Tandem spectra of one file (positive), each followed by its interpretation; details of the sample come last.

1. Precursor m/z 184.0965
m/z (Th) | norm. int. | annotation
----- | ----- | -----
184.0964 | 100.0 | C9H14NO3+ precursor
139.0751 | 43.5 | C8H11O2+ (CH3NO lost)
125.0595 | 32.5 | C7H9O2+ (C2H5NO lost)
167.0699 | 24.5 | C9H11O3+ (NH3 lost)
166.0857 | 11.1 | C9H12NO2+ (H2O lost)
157.0857 | 6.1 | C8H13O3+ (HCN lost)
97.0646 | 5.2 | C6H9O+ (C3H5NO2 lost)
121.0646 | 4.6 | C8H9O+ (CH5NO2 lost)
72.0807 | 4.6 | C4H10N+
142.0860 | 4.3 | C7H12NO2+ (C2H2O lost)
141.0542 | 4.2 | C7H9O3+ (C2H5N lost)
142.0493 | 4.2 | C6H8NO3+ (C3H6 lost)
111.0802 | 3.2 | C7H11O+ (C2H3NO2 lost)
124.0755 | 3.1 | C7H10NO+ (C2H4O2 lost)
Annotation: Ion C9H14NO3+, likely [M+H]+ of C9H13NO3; structure open. tR 5.0 min.
Ranked candidates for C9H13NO3 [M+H]+: 3-Aipta, CC(=O)C1=C(O)C(C(C)C)NC1=O (15%); none of these (85%)

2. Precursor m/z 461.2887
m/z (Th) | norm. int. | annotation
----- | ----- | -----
425.2671 | 100.0 | C27H37O4+ (2 H2O lost)
443.2777 | 99.0 | C27H39O5+ (H2O lost)
461.2898 | 76.3 | C27H41O6+ precursor
107.0489 | 69.3 | C7H7O+
283.1685 | 63.9 | C19H23O2+
407.2564 | 63.8 | C27H35O3+ (3 H2O lost)
265.1580 | 39.2 | 
85.0646 | 37.5 | C5H9O+
113.0594 | 33.9 | C6H9O2+
168.1015 | 19.8 | 
389.2459 | 18.2 | C27H33O2+ (H8O4 lost)
311.1999 | 17.2 | C21H27O2+
385.2361 | 17.1 | C24H33O4+ (C3H8O2 lost)
295.2043 | 16.9 | C21H27O+
Annotation: Ion formula C27H41O6+; adduct and structure open. tR 5.0 min.

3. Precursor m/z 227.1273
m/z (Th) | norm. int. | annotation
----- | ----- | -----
209.1167 | 100.0 | C12H17O3+ (H2O lost)
167.0699 | 24.7 | C9H11O3+ (C3H8O lost)
227.1266 | 20.3 | C12H19O4+ precursor
139.0387 | 19.3 | C7H7O3+ (C5H12O lost)
139.0750 | 18.8 | C8H11O2+ (C4H8O2 lost)
167.1062 | 9.9 | C10H15O2+ (C2H4O2 lost)
95.0853 | 7.2 | C7H11+
210.1202 | 7.1 | 
168.0775 | 5.6 | 
121.1009 | 5.1 | 
149.0957 | 5.1 | C10H13O+ (C2H6O3 lost)
175.1477 | 4.8 | 
109.1009 | 4.6 | C8H13+
83.0489 | 3.9 | 
Annotation: Ion C12H19O4+, likely [M+H]+ of C12H18O4; structure open. tR 5.0 min.
Ranked candidates for C12H18O4 [M+H]+: Scopupyrone, COc1cc(C(C)CC(C)O)oc(=O)c1C (31%); none of these (69%)

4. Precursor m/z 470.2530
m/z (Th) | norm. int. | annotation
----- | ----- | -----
107.0489 | 100.0 | C7H7O+
168.1014 | 43.1 | C9H14NO2+
452.2410 | 25.0 | C27H34NO5+ (H2O lost)
173.1320 | 23.4 | C13H17+
123.0801 | 22.3 | C8H11O+
133.0645 | 15.4 | C9H9O+
107.0852 | 14.7 | C8H11+
95.0853 | 12.7 | C7H11+
121.1008 | 12.7 | 
215.1423 | 11.7 | C15H19O+
119.0852 | 11.6 | C9H11+
81.0697 | 11.0 | C6H9+
147.1164 | 10.6 | 
303.1577 | 9.8 | C18H23O4+
Annotation: Precursor ion composition C27H36NO6+; no structure assigned. tR 5.0 min.

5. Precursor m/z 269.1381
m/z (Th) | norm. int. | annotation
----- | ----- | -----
269.1372 | 100.0 | C14H21O5+ precursor
209.1166 | 49.2 | C12H17O3+ (C2H4O2 lost)
225.1114 | 38.0 | C12H17O4+ (C2H4O lost)
251.1271 | 26.2 | C14H19O4+ (H2O lost)
207.1011 | 25.1 | C12H15O3+ (C2H6O2 lost)
224.1038 | 21.9 | C12H16O4+•
113.0593 | 17.4 | C6H9O2+
165.0906 | 16.0 | C10H13O2+
181.0855 | 16.0 | C10H13O3+ (C4H8O2 lost)
139.0750 | 15.3 | C8H11O2+
95.0853 | 14.1 | C7H11+
147.0800 | 13.8 | C10H11O+
141.0542 | 13.5 | C7H9O3+
111.0801 | 12.8 | C7H11O+
Annotation: Ion formula C14H21O5+; adduct and structure open. tR 5.0 min.

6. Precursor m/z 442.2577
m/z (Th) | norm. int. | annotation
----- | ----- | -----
107.0489 | 100.0 | C7H7O+
425.2671 | 62.0 | 
168.1014 | 48.0 | C9H14NO2+
424.2469 | 29.7 | C26H34NO4+ (H2O lost)
145.1008 | 20.0 | C11H13+
407.2562 | 16.7 | 
283.1685 | 16.4 | C19H23O2+
173.1320 | 16.4 | C13H17+
85.0646 | 15.6 | C5H9O+
147.1165 | 15.6 | 
159.1163 | 15.6 | C12H15+
123.0801 | 15.3 | C8H11O+
133.0644 | 15.1 | C9H9O+
107.0852 | 14.2 | C8H11+
Annotation: Ion formula C26H36NO5+; adduct and structure open. tR 5.1 min.

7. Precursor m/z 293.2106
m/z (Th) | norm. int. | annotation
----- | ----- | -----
275.1997 | 100.0 | C18H27O2+ (H2O lost)
257.0801 | 62.6 | 
139.0386 | 56.9 | C7H7O3+
81.0697 | 45.6 | C6H9+
293.2103 | 43.3 | C18H29O3+ precursor
121.1008 | 33.3 | 
147.1164 | 33.1 | 
133.1008 | 32.3 | 
95.0853 | 30.0 | C7H11+
93.0697 | 30.0 | C7H9+
107.0853 | 27.4 | C8H11+
119.0852 | 25.9 | C9H11+
67.0542 | 25.8 | C5H7+
123.1165 | 25.4 | C9H15+
Annotation: Ion formula C18H29O3+; adduct and structure open. tR 5.1 min.

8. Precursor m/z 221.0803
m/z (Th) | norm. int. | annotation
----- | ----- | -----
221.0802 | 100.0 | C12H13O4+ precursor
111.0438 | 61.6 | C6H7O2+
69.0334 | 37.8 | C4H5O+
193.0855 | 10.4 | C11H13O3+ (CO lost)
83.0489 | 5.4 | C5H7O+
191.0698 | 5.3 | C11H11O3+ (CH2O lost)
161.1321 | 5.2 | 
165.0542 | 5.1 | C9H9O3+ (C3H4O lost)
177.0543 | 4.7 | C10H9O3+ (C2H4O lost)
137.0231 | 3.8 | C7H5O3+ (C5H8O lost)
175.0750 | 3.2 | C11H11O2+ (CH2O2 lost)
119.0852 | 2.5 | C9H11+
112.0471 | 2.1 | 
149.0593 | 2.1 | 
Annotation: Ion formula C12H13O4+; adduct and structure open. tR 5.1 min.

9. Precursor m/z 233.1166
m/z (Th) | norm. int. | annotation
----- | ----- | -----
139.0386 | 100.0 | C7H7O3+ (C7H10 lost)
233.1165 | 64.8 | C14H17O3+ precursor
83.0489 | 42.0 | C5H7O+
145.1008 | 35.1 | C11H13+ (C3H4O3 lost)
173.0956 | 28.8 | C12H13O+ (C2H4O2 lost)
205.1217 | 25.0 | C13H17O2+ (CO lost)
205.0854 | 21.9 | C12H13O3+ (C2H4 lost)
191.1061 | 15.3 | C12H15O2+ (C2H2O lost)
163.1113 | 14.7 | C11H15O+ (C3H2O2 lost)
187.1113 | 13.2 | C13H15O+ (CH2O2 lost)
201.0903 | 10.7 | C13H13O2+ (CH4O lost)
119.0853 | 10.6 | C9H11+
215.1062 | 10.2 | C14H15O2+ (H2O lost)
131.0853 | 9.7 | C10H11+
Annotation: Ion formula C14H17O3+; adduct and structure open. tR 5.1 min.

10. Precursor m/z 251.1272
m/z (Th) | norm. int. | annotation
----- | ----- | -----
251.1269 | 100.0 | C14H19O4+ precursor
233.1165 | 44.9 | C14H17O3+ (H2O lost)
191.1059 | 36.3 | C12H15O2+ (C2H4O2 lost)
139.0386 | 31.6 | C7H7O3+
69.0698 | 29.9 | C5H9+
141.0543 | 29.2 | C7H9O3+
209.1165 | 26.9 | C12H17O3+ (C2H2O lost)
205.1217 | 25.0 | C13H17O2+ (CH2O2 lost)
95.0853 | 23.3 | C7H11+
111.0802 | 16.4 | C7H11O+
81.0697 | 16.0 | C6H9+
145.1009 | 16.0 | C11H13+
173.0956 | 15.1 | C12H13O+ (C2H6O3 lost)
205.0856 | 14.8 | C12H13O3+ (C2H6O lost)
Annotation: Ion formula C14H19O4+; adduct and structure open. tR 5.1 min.

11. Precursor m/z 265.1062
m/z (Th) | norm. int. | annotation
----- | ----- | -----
203.1060 | 100.0 | C13H15O2+ (CH2O3 lost)
139.0385 | 72.2 | C7H7O3+
265.1062 | 71.3 | C14H17O5+ precursor
168.0775 | 46.0 | C9H12O3+•
233.1165 | 28.3 | 
247.0957 | 27.1 | C14H15O4+ (H2O lost)
100.0754 | 25.7 | 
83.0489 | 17.9 | C5H7O+
191.1060 | 13.3 | C12H15O2+ (C2H2O3 lost)
173.0955 | 9.8 | C12H13O+ (C2H4O4 lost)
135.0437 | 8.1 | C8H7O2+
159.0799 | 7.4 | C11H11O+
204.1094 | 6.9 | 
219.1010 | 6.6 | C13H15O3+ (CH2O2 lost)
Annotation: Ion formula C14H17O5+; adduct and structure open. tR 5.2 min.

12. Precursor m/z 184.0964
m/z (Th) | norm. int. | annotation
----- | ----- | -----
184.0962 | 100.0 | C9H14NO3+ precursor
139.0750 | 41.6 | C8H11O2+ (CH3NO lost)
125.0593 | 32.0 | C7H9O2+ (C2H5NO lost)
167.0698 | 23.9 | C9H11O3+ (NH3 lost)
166.0856 | 10.3 | C9H12NO2+ (H2O lost)
157.0856 | 5.9 | C8H13O3+ (HCN lost)
97.0646 | 4.9 | C6H9O+ (C3H5NO2 lost)
121.0644 | 4.3 | C8H9O+ (CH5NO2 lost)
72.0806 | 4.2 | C4H10N+
142.0858 | 4.1 | C7H12NO2+ (C2H2O lost)
142.0493 | 3.7 | C6H8NO3+ (C3H6 lost)
81.0697 | 3.2 | C6H9+
93.0697 | 3.1 | C7H9+ (C2H5NO3 lost)
83.0489 | 3.0 | C5H7O+
Annotation: Ion C9H14NO3+, likely [M+H]+ of C9H13NO3; structure open. tR 5.2 min.
Ranked candidates for C9H13NO3 [M+H]+: 3-Aipta, CC(=O)C1=C(O)C(C(C)C)NC1=O (15%); none of these (85%)

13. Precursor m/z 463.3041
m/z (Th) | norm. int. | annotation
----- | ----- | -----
445.2935 | 100.0 | C27H41O5+ (H2O lost)
267.1736 | 58.5 | 
463.3060 | 55.5 | C27H43O6+ precursor
85.0645 | 47.2 | C5H9O+
285.1838 | 46.5 | C19H25O2+
409.2720 | 45.4 | C27H37O3+ (3 H2O lost)
113.0593 | 44.1 | C6H9O2+
303.1944 | 35.9 | C19H27O3+
297.2201 | 35.3 | C21H29O+
427.2816 | 34.4 | C27H39O4+ (2 H2O lost)
387.2518 | 27.4 | C24H35O4+ (C3H8O2 lost)
391.2619 | 26.3 | C27H35O2+ (H8O4 lost)
426.2702 | 20.5 | 
107.0489 | 19.3 | C7H7O+
Annotation: Ion formula C27H43O6+; adduct and structure open. tR 5.2 min.

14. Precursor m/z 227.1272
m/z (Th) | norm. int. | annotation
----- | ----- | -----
209.1165 | 100.0 | C12H17O3+ (H2O lost)
167.0697 | 19.6 | C9H11O3+ (C3H8O lost)
227.1264 | 16.9 | C12H19O4+ precursor
139.0749 | 16.8 | C8H11O2+ (C4H8O2 lost)
139.0386 | 16.5 | C7H7O3+ (C5H12O lost)
167.1061 | 8.7 | C10H15O2+ (C2H4O2 lost)
210.1200 | 7.6 | 
168.0774 | 4.9 | 
149.0956 | 4.8 | C10H13O+ (C2H6O3 lost)
121.1008 | 4.5 | 
111.0801 | 4.3 | C7H11O+
83.0852 | 4.2 | C6H11+
83.0489 | 3.4 | 
93.0696 | 3.2 | 
Annotation: Ion C12H19O4+, likely [M+H]+ of C12H18O4; structure open. tR 5.2 min.
Ranked candidates for C12H18O4 [M+H]+: Scopupyrone, COc1cc(C(C)CC(C)O)oc(=O)c1C (31%); none of these (69%)

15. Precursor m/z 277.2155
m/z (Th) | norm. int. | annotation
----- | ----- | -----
277.2152 | 100.0 | C18H29O2+ precursor
93.0696 | 31.8 | C7H9+
121.1008 | 25.5 | 
81.0697 | 25.2 | C6H9+
135.1164 | 24.9 | C10H15+
107.0852 | 24.0 | C8H11+
95.0852 | 23.7 | C7H11+
149.1321 | 21.5 | C11H17+
99.0802 | 18.8 | C6H11O+
67.0542 | 18.2 | C5H7+
71.0854 | 17.5 | C5H11+
231.1373 | 17.1 | 
163.1112 | 15.9 | C11H15O+
259.2048 | 15.9 | C18H27O+ (H2O lost)
Annotation: Ion formula C18H29O2+; adduct and structure open. tR 5.2 min.

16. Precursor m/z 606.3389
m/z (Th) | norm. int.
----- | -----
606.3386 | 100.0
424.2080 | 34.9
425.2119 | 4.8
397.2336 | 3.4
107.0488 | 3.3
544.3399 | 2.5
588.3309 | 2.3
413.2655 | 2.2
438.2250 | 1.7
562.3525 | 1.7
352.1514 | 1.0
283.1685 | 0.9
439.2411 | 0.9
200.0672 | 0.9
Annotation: Unknown. tR 5.2 min.

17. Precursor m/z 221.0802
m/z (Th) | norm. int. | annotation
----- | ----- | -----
221.0801 | 100.0 | C12H13O4+ precursor
111.0437 | 65.2 | C6H7O2+
69.0334 | 38.0 | C4H5O+
193.0854 | 11.1 | C11H13O3+ (CO lost)
83.0489 | 6.3 | C5H7O+
165.0541 | 5.9 | C9H9O3+ (C3H4O lost)
191.0697 | 5.2 | C11H11O3+ (CH2O lost)
177.0540 | 4.7 | C10H9O3+ (C2H4O lost)
161.1319 | 4.7 | 
137.0230 | 4.2 | C7H5O3+ (C5H8O lost)
175.0748 | 3.1 | C11H11O2+ (CH2O2 lost)
197.0439 | 3.0 | 
135.0800 | 2.8 | C9H11O+ (C3H2O3 lost)
119.0853 | 2.8 | C9H11+
Annotation: Ion formula C12H13O4+; adduct and structure open. tR 5.3 min.

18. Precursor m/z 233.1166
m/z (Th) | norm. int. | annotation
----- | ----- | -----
139.0386 | 100.0 | C7H7O3+ (C7H10 lost)
233.1163 | 61.4 | C14H17O3+ precursor
83.0489 | 44.0 | C5H7O+
145.1008 | 38.2 | C11H13+ (C3H4O3 lost)
205.1217 | 31.2 | C13H17O2+ (CO lost)
173.0956 | 30.8 | C12H13O+ (C2H4O2 lost)
191.1060 | 17.8 | C12H15O2+ (C2H2O lost)
163.1112 | 15.7 | C11H15O+ (C3H2O2 lost)
201.0904 | 12.2 | C13H13O2+ (CH4O lost)
187.1112 | 10.2 | C13H15O+ (CH2O2 lost)
205.0856 | 10.1 | C12H13O3+ (C2H4 lost)
131.0852 | 9.1 | C10H11+
149.0957 | 8.3 | C10H13O+ (C4H4O2 lost)
174.1032 | 7.8 | 
Annotation: Ion formula C14H17O3+; adduct and structure open. tR 5.3 min.

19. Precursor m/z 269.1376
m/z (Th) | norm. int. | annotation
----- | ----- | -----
269.1374 | 100.0 | C14H21O5+ precursor
209.1166 | 54.4 | C12H17O3+ (C2H4O2 lost)
225.1115 | 42.9 | C12H17O4+ (C2H4O lost)
138.0628 | 30.0 | 
207.1012 | 29.2 | C12H15O3+ (C2H6O2 lost)
137.0594 | 28.2 | C8H9O2+
251.1271 | 28.1 | C14H19O4+ (H2O lost)
224.1038 | 25.3 | C12H16O4+•
181.0855 | 19.7 | C10H13O3+ (C4H8O2 lost)
165.0906 | 18.8 | C10H13O2+
113.0594 | 17.6 | C6H9O2+
139.0749 | 17.1 | C8H11O2+
147.0801 | 16.9 | C10H11O+
111.0801 | 14.1 | C7H11O+
Annotation: Ion C14H21O5+, likely [M+H]+ of C14H20O5; structure open. tR 5.3 min.
Ranked candidates for C14H20O5 [M+H]+: COc1cc(C(C)=CC(C)(O)C(C)O)oc(=O)c1C (19%); none of these (81%)

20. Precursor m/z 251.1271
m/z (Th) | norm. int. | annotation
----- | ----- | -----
251.1269 | 100.0 | C14H19O4+ precursor
233.1165 | 58.3 | C14H17O3+ (H2O lost)
139.0386 | 36.8 | C7H7O3+
191.1060 | 24.5 | C12H15O2+ (C2H4O2 lost)
209.1163 | 23.2 | C12H17O3+ (C2H2O lost)
205.1216 | 20.8 | C13H17O2+ (CH2O2 lost)
95.0852 | 20.7 | C7H11+
219.1008 | 18.5 | C13H15O3+ (CH4O lost)
141.0542 | 18.3 | C7H9O3+
145.1008 | 18.2 | C11H13+
123.0801 | 17.9 | C8H11O+
69.0698 | 17.6 | C5H9+
205.0855 | 17.4 | C12H13O3+ (C2H6O lost)
173.0956 | 16.2 | C12H13O+ (C2H6O3 lost)
Annotation: Ion formula C14H19O4+; adduct and structure open. tR 5.3 min.

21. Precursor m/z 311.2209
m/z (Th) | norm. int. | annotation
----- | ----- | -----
95.0853 | 100.0 | C7H11+
275.1998 | 70.6 | C18H27O2+ (2 H2O lost)
293.2116 | 64.3 | 
81.0697 | 47.4 | C6H9+
107.0852 | 46.6 | C8H11+
113.0957 | 46.4 | C7H13O+
93.0696 | 38.3 | C7H9+
121.1008 | 37.7 | 
83.0852 | 37.2 | C6H11+
109.1009 | 32.0 | C8H13+
135.1165 | 31.6 | C10H15+
67.0542 | 31.1 | C5H7+
133.1008 | 30.7 | 
119.0852 | 29.9 | C9H11+
Annotation: Ion formula C18H31O4+; adduct and structure open. tR 5.3 min.

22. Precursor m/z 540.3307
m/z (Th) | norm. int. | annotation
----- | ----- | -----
107.0488 | 100.0 | C7H7O+
168.1013 | 46.3 | C9H14NO2+
123.0800 | 41.9 | C8H11O+
149.0956 | 18.4 | C10H13O+
133.0644 | 16.6 | C9H9O+
107.0852 | 13.8 | C8H11+
139.0386 | 13.3 | C7H7O3+
540.3361 | 12.9 | C32H46NO6+ precursor
167.1062 | 12.5 | C10H15O2+
376.2106 | 11.0 | C21H30NO5+
133.1008 | 10.9 | 
119.0853 | 10.7 | C9H11+
159.1164 | 10.4 | C12H15+
209.1164 | 9.7 | C12H17O3+
Annotation: Ion formula probably C32H46NO6+. tR 5.3 min.

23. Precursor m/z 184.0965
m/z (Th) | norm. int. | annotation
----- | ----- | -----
184.0963 | 100.0 | C9H14NO3+ precursor
139.0750 | 41.5 | C8H11O2+ (CH3NO lost)
125.0594 | 30.3 | C7H9O2+ (C2H5NO lost)
167.0698 | 24.3 | C9H11O3+ (NH3 lost)
166.0856 | 10.4 | C9H12NO2+ (H2O lost)
157.0855 | 6.0 | C8H13O3+ (HCN lost)
97.0645 | 4.5 | C6H9O+ (C3H5NO2 lost)
72.0806 | 3.9 | C4H10N+
142.0859 | 3.9 | C7H12NO2+ (C2H2O lost)
121.0645 | 3.8 | C8H9O+ (CH5NO2 lost)
142.0495 | 3.6 | C6H8NO3+ (C3H6 lost)
124.0754 | 2.9 | C7H10NO+ (C2H4O2 lost)
111.0801 | 2.9 | C7H11O+ (C2H3NO2 lost)
83.0489 | 2.7 | C5H7O+
Annotation: Ion C9H14NO3+, likely [M+H]+ of C9H13NO3; structure open. tR 5.3 min.
Ranked candidates for C9H13NO3 [M+H]+: 3-Aipta, CC(=O)C1=C(O)C(C(C)C)NC1=O (15%); none of these (85%)

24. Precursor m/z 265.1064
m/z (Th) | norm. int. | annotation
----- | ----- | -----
203.1061 | 100.0 | C13H15O2+ (CH2O3 lost)
139.0386 | 79.5 | C7H7O3+
265.1063 | 64.2 | C14H17O5+ precursor
168.0776 | 59.6 | C9H12O3+•
247.0957 | 26.0 | C14H15O4+ (H2O lost)
83.0489 | 21.3 | C5H7O+
191.1062 | 8.9 | C12H15O2+ (C2H2O3 lost)
135.0438 | 8.2 | C8H7O2+
219.1008 | 7.6 | C13H15O3+ (CH2O2 lost)
204.1096 | 7.4 | 
159.0799 | 6.4 | C11H11O+
188.0826 | 6.3 | 
167.0697 | 5.2 | C9H11O3+ (C5H6O2 lost)
177.0904 | 5.1 | C11H13O2+ (C3H4O3 lost)
Annotation: Ion formula C14H17O5+; adduct and structure open. tR 5.4 min.

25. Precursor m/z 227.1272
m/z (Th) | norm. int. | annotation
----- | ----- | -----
209.1166 | 100.0 | C12H17O3+ (H2O lost)
167.0698 | 24.7 | C9H11O3+ (C3H8O lost)
139.0750 | 20.8 | C8H11O2+ (C4H8O2 lost)
227.1265 | 19.9 | C12H19O4+ precursor
139.0386 | 19.6 | C7H7O3+ (C5H12O lost)
167.1062 | 10.1 | C10H15O2+ (C2H4O2 lost)
210.1199 | 7.2 | 
149.0957 | 5.7 | C10H13O+ (C2H6O3 lost)
168.0774 | 5.4 | 
121.1008 | 5.0 | 
83.0489 | 4.0 | 
181.1218 | 3.4 | 
111.0801 | 3.1 | 
93.0696 | 2.8 | 
Annotation: Ion C12H19O4+, likely [M+H]+ of C12H18O4; structure open. Class: Pyrans. tR 5.4 min.
Ranked candidates for C12H18O4 [M+H]+: Scopupyrone, COc1cc(C(C)CC(C)O)oc(=O)c1C (31%); none of these (69%)

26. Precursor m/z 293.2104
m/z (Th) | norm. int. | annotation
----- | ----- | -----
151.1113 | 100.0 | C10H15O+
177.1269 | 63.7 | C12H17O+
71.0854 | 48.1 | C5H11+
257.0800 | 45.8 | 
99.0801 | 40.8 | C6H11O+
293.2105 | 40.6 | C18H29O3+ precursor
161.0956 | 22.5 | C11H13O+
275.1997 | 21.5 | C18H27O2+ (H2O lost)
95.0852 | 16.5 | C7H11+
139.0386 | 16.1 | 
275.0906 | 14.2 | 
159.1163 | 13.3 | C12H15+
81.0697 | 13.1 | C6H9+
133.1008 | 12.3 | 
Annotation: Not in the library, but it fragments like FA 18:3;O offset by -2.0157 = -H2. Ion C18H29O3+, neutral C18H28O3. The link is tentative. Co-elutes with scan 21, which gives this ion as a fragment: possibly formed in the source. tR 5.4 min.

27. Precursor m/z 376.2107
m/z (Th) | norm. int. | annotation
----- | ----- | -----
107.0488 | 100.0 | C7H7O+
167.1061 | 73.6 | C10H15O2+
168.1010 | 54.2 | C9H14NO2+
149.0957 | 24.7 | C10H13O+
209.1166 | 24.6 | C12H17O3+
358.2002 | 18.6 | C21H28NO4+ (H2O lost)
133.0644 | 12.3 | C9H9O+
125.0957 | 11.8 | C8H13O+
191.1061 | 11.2 | C12H15O2+
107.0852 | 10.4 | C8H11+
60.0445 | 7.2 | C2H6NO+
151.0749 | 6.3 | C9H11O2+
376.2089 | 5.7 | C21H30NO5+ precursor
150.0900 | 4.5 | C9H12NO+
Annotation: Ion C21H30NO5+, likely [M+H]+ of C21H29NO5; structure open. Class: Benzene and substituted derivatives. tR 5.4 min.

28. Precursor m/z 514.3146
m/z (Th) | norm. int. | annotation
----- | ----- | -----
107.0489 | 100.0 | C7H7O+
168.1015 | 52.2 | C9H14NO2+
133.1008 | 21.0 | 
236.1486 | 20.6 | C10H22NO5+
133.0645 | 18.6 | C9H9O+
119.0852 | 16.0 | C9H11+
147.1165 | 15.4 | 
107.0853 | 11.8 | C8H11+
123.0801 | 11.6 | C8H11O+
109.1010 | 11.5 | C8H13+
145.1008 | 10.6 | C11H13+
496.3661 | 10.6 | 
121.1008 | 10.2 | 
159.1164 | 9.6 | C12H15+
Annotation: Ion formula C30H44NO6+; adduct and structure open. tR 5.4 min.

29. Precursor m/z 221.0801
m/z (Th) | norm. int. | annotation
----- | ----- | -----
221.0801 | 100.0 | C12H13O4+ precursor
111.0437 | 56.5 | C6H7O2+
69.0334 | 35.4 | C4H5O+
193.0853 | 9.9 | C11H13O3+ (CO lost)
137.0593 | 7.1 | C8H9O2+ (C4H4O2 lost)
161.1319 | 6.8 | 
83.0489 | 5.3 | C5H7O+
177.0540 | 4.7 | C10H9O3+ (C2H4O lost)
165.0540 | 4.5 | C9H9O3+ (C3H4O lost)
191.0696 | 4.4 | C11H11O3+ (CH2O lost)
203.1424 | 3.8 | 
161.0956 | 3.7 | 
119.0851 | 3.6 | C9H11+
137.0229 | 3.6 | C7H5O3+ (C5H8O lost)
Annotation: Ion formula C12H13O4+; adduct and structure open. tR 5.4 min.

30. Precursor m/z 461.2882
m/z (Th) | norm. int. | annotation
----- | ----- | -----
107.0488 | 100.0 | C7H7O+
443.2770 | 73.5 | C27H39O5+ (H2O lost)
283.1684 | 73.1 | C19H23O2+
461.2911 | 61.1 | C27H41O6+ precursor
229.1944 | 52.2 | C17H25+
425.2656 | 44.1 | 
119.0852 | 35.2 | C9H11+
168.1013 | 30.2 | 
109.1009 | 28.0 | C8H13+
335.2357 | 27.7 | C24H31O+
107.0853 | 27.2 | C8H11+
255.1736 | 26.6 | C18H23O+
81.0697 | 25.5 | C6H9+
407.2557 | 25.3 | C27H35O3+ (3 H2O lost)
Annotation: Ion formula C27H41O6+; adduct and structure open. tR 5.5 min.

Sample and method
Source: Alternaria
Mass spectrometer: Q Exactive
Method: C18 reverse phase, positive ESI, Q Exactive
Time: 3 weeks
Material: fungal culture extract
Extract: ethyl acetate
Study: Chemical and Genetic Fungal Diversity
